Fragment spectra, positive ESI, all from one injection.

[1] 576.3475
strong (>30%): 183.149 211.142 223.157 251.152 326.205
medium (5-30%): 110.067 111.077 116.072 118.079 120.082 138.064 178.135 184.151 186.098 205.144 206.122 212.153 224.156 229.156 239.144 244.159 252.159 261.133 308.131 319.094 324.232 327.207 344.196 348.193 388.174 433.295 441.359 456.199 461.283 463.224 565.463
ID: Likely formula C28H45N7O6 ([M+H]+, ion C28H46N7O6+). Likely class: Polypeptides. Retention time: 2.5 min.
Candidates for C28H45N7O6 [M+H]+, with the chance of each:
- CC(C)CC(NC(=O)C1CCCN1C(=O)C(CC(C)C)NC(=O)C(N)Cc1cnc[nH]1)C(=O)N1CCCC1C(=O)O: 13%
- CCC(C)C(NC(=O)C1CCCN1C(=O)C(NC(=O)C(N)Cc1cnc[nH]1)C(C)CC)C(=O)N1CCCC1C(=O)O (in silico): 4%
- CCC(C)C(NC(=O)C(N)Cc1cnc[nH]1)C(=O)N1CCCC1C(=O)NC(CC(C)C)C(=O)N1CCCC1C(=O)O (in silico): 3%
- none of these: 80%
Fragment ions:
- 461.283 C23H37N6O4+
- 348.193 C18H26N3O4+
- 319.094 C15H15N2O6+
- 186.098 C6H12N5O2+
- 183.149 C10H19N2O+
- 178.135 C10H16N3+
- 120.082 C8H10N+
- 116.072 C5H10NO2+

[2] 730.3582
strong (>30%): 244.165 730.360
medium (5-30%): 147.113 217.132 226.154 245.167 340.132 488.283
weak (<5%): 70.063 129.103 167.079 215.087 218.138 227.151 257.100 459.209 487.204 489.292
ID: Likely formula C35H51N7O8S ([M+H]+, ion C35H52N7O8S+). Likely class: Polypeptides. Retention time: 2.6 min.
Candidates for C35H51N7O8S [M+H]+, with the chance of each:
- CSCCC(NC(=O)C1CCC(=O)N1)C(=O)N1CCCC1C(=O)NC(Cc1ccccc1)C(=O)N1CCCC1C(=O)NC(CCCCN)C(=O)O (in silico): 22%
- none of these: 78%
Fragment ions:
- 730.360 C35H52N7O8S+ precursor
- 244.165 C11H22N3O3+
- 226.154 C11H20N3O2+
- 217.132 C13H17N2O+
- 147.113 C6H15N2O2+

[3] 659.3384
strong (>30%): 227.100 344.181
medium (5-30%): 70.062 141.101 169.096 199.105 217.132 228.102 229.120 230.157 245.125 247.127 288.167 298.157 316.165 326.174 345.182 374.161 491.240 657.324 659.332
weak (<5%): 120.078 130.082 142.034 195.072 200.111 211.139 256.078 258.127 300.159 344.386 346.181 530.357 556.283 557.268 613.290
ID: Likely formula C32H46N6O9 ([M+H]+, ion C32H47N6O9+). Likely class: Carboxylic acids and derivatives. Retention time: 2.6 min.
Candidates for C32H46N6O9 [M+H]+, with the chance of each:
- CC(N)C(=O)N1CCCC1C(=O)NC(Cc1ccccc1)C(=O)N1CCCC1C(=O)NC(CCC(=O)O)C(=O)NC(C(=O)O)C(C)C (in silico): 23%
- none of these: 77%
Fragment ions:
- 613.290 C31H41N4O9+ loss of CH6N2
- 374.161 C20H24NO6+
- 245.125 C9H17N4O4+
- 211.139 C6H19N4O4+
- 199.105 C4H15N4O5+
- 195.072 C4H11N4O5+
- 169.096 C8H13N2O2+
- 141.101 C7H13N2O+
- 120.078 C3H10N3O2+

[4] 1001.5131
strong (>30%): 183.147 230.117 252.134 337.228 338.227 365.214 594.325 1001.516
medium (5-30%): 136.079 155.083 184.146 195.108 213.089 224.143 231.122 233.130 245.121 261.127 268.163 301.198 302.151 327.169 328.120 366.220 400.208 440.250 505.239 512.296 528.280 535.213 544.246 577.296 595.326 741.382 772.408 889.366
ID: Likely formula C50H68N10O12 ([M+H]+, ion C50H69N10O12+). Retention time: 2.8 min.
Candidates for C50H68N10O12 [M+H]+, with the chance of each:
- CCC(C)C(NC(=O)C1CCCN1C(=O)CNC(=O)C1CCCN1C(=O)C(Cc1ccccc1)NC(=O)C1CCCN1C(=O)C(N)Cc1ccc(O)cc1)C(=O)N1CCCC1C(=O)NC(CC(N)=O)C(=O)O: 48%
- none of these: 52%
Fragment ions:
- 1001.516 C50H69N10O12+ precursor
- 224.143 C16H18N+
- 155.083 C7H11N2O2+

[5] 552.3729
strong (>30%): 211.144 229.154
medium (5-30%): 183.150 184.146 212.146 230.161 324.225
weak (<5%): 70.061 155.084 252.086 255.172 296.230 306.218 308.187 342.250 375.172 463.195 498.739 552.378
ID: Likely formula C28H49N5O6 ([M+H]+, ion C28H50N5O6+). Retention time: 2.9 min.
Candidates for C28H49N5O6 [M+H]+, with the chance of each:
- CC(C)CC(N)C(=O)N1CCCC1C(=O)NC(CC(C)C)C(=O)N1CCCC1C(=O)NC(CC(C)C)C(=O)O: 33%
- CCC(C)C(N)C(=O)N1CCCC1C(=O)NC(C(=O)N1CCCC1C(=O)NC(C(=O)O)C(C)CC)C(C)CC (in silico): 10%
- none of these: 57%
Fragment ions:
- 552.378 C28H50N5O6+ precursor
- 229.154 C11H21N2O3+
- 211.144 C11H19N2O2+
- 183.150 C10H19N2O+

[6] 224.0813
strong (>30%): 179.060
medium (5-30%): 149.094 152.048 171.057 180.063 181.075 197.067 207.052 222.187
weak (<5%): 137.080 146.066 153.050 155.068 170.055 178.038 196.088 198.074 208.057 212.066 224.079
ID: phenazine-1-carboxamide, NC(=O)c1cccc2nc3ccccc3nc12; C13H9N3O, [M+H]+. No standard was run. Likely class: Diazanaphthalenes. Retention time: 3.1 min.
Candidates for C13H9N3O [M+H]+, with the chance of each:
- phenazine-1-carboxamide, NC(=O)c1cccc2nc3ccccc3nc12: 93%
- none of these: 7%
Fragment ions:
- 181.075 C12H9N2+ loss of HNCO
- 179.060 C12H7N2+ loss of CH3NO
- 171.057 C10H7N2O+ loss of C3H3N
- 152.048 C11H6N+ loss of C2H4N2O

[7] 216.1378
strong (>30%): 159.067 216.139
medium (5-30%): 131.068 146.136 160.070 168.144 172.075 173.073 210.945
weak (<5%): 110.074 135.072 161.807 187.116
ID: Likely formula C14H17NO ([M+H]+, ion C14H18NO+). Retention time: 3.2 min.
Fragment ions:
- 216.139 C14H18NO+ precursor
- 172.075 C11H10NO+ loss of C3H8

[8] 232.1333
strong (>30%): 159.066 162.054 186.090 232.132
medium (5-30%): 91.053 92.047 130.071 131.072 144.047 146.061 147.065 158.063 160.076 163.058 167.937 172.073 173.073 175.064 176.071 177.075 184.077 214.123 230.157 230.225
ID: Likely formula C14H17NO2 ([M+H]+, ion C14H18NO2+). Likely class: Quinolines and derivatives. Retention time: 3.4 min.
Candidates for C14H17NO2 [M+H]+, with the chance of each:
- 1-hydroxy-2-pentylquinolin-4-one, CCCCCc1cc(=O)c2ccccc2n1O: 50%
- none of these: 50%
Fragment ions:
- 232.132 C14H18NO2+ precursor
- 214.123 C14H16NO+ loss of H2O
- 186.090 C12H12NO+ loss of C2H6O
- 184.077 C12H10NO+ loss of C2H8O
- 176.071 C10H10NO2+ loss of C4H8
- 162.054 C9H8NO2+ loss of C5H10
- 160.076 C10H10NO+ loss of C4H8O
- 146.061 C9H8NO+ loss of C5H10O
- 91.053 C7H7+

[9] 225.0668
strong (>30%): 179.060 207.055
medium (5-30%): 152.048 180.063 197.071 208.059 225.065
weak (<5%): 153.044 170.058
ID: phenazine-1-carboxylic acid, O=C(O)c1cccc2nc3ccccc3nc12; C13H8N2O2, [M+H]+. No standard was run. Likely class: Diazanaphthalenes. Retention time: 3.4 min.
Candidates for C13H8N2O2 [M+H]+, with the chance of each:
- phenazine-1-carboxylic acid, O=C(O)c1cccc2nc3ccccc3nc12: 96%
- none of these: 4%
Fragment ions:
- 225.065 C13H9N2O2+ precursor
- 207.055 C13H7N2O+ loss of H2O
- 197.071 C12H9N2O+ loss of CO
- 179.060 C12H7N2+ loss of CH2O2
- 152.048 C11H6N+ loss of C2H3NO2

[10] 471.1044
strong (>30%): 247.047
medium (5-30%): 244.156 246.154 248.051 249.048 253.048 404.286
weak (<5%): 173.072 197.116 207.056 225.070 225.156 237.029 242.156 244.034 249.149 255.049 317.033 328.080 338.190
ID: Ion formula C26H16N4NaO4+; adduct and structure open. Likely class: Diazanaphthalenes. Retention time: 3.4 min.

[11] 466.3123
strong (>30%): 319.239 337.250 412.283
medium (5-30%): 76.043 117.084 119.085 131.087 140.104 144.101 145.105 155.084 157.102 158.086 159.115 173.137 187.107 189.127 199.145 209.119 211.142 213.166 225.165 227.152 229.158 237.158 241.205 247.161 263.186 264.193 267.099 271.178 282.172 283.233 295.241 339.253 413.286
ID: [M+H]+ of C26H43NO6: glycocholic acid, CC(CCC(=O)NCC(=O)O)C1CCC2C3C(O)CC4CC(O)CCC4(C)C3CC(O)C12C, or an isomer much like it. Likely class: Steroids and steroid derivatives. Retention time: 3.6 min.
Candidates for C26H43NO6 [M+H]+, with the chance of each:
- glycocholic acid, CC(CCC(=O)NCC(=O)O)C1CCC2C3C(O)CC4CC(O)CCC4(C)C3CC(O)C12C: 48%
- CC(CCC(=O)NCC(=O)O)C1CCC2C3(O)CCC4CC(O)CCC4(C)C3CC(O)C12C: 8%
- glycohyocholic acid, CC(CCC(=O)NCC(=O)O)C1CCC2C3C(O)C(O)C4CC(O)CCC4(C)C3CCC12C: 5%
- none of these: 39%
Fragment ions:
- 412.283 C26H38NO3+ loss of 3 H2O
- 337.250 C24H33O+
- 319.239 C24H31+
- 282.172 C15H24NO4+
- 263.186 C13H27O5+
- 229.158 C16H21O+
- 225.165 C17H21+
- 213.166 C16H21+
- 209.119 C12H17O3+
- 189.127 C13H17O+
- 159.115 C12H15+
- 157.102 C12H13+
- 155.084 C12H11+
- 144.101 C7H14NO2+
- 131.087 C10H11+
- 119.085 C9H11+

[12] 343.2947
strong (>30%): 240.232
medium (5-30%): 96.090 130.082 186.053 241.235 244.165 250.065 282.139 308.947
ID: Ion formula C19H39N2O3+; adduct and structure open. Retention time: 3.9 min.
Fragment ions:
- 240.232 C15H30NO+

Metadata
Sample origin: Pseudomonas aeruginosa
MS platform: microTOF LC
Extract: ethyl acetate/methanol
Strain: PA14
Genotype: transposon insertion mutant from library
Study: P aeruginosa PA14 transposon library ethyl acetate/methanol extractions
Keywords: proteomics
Repository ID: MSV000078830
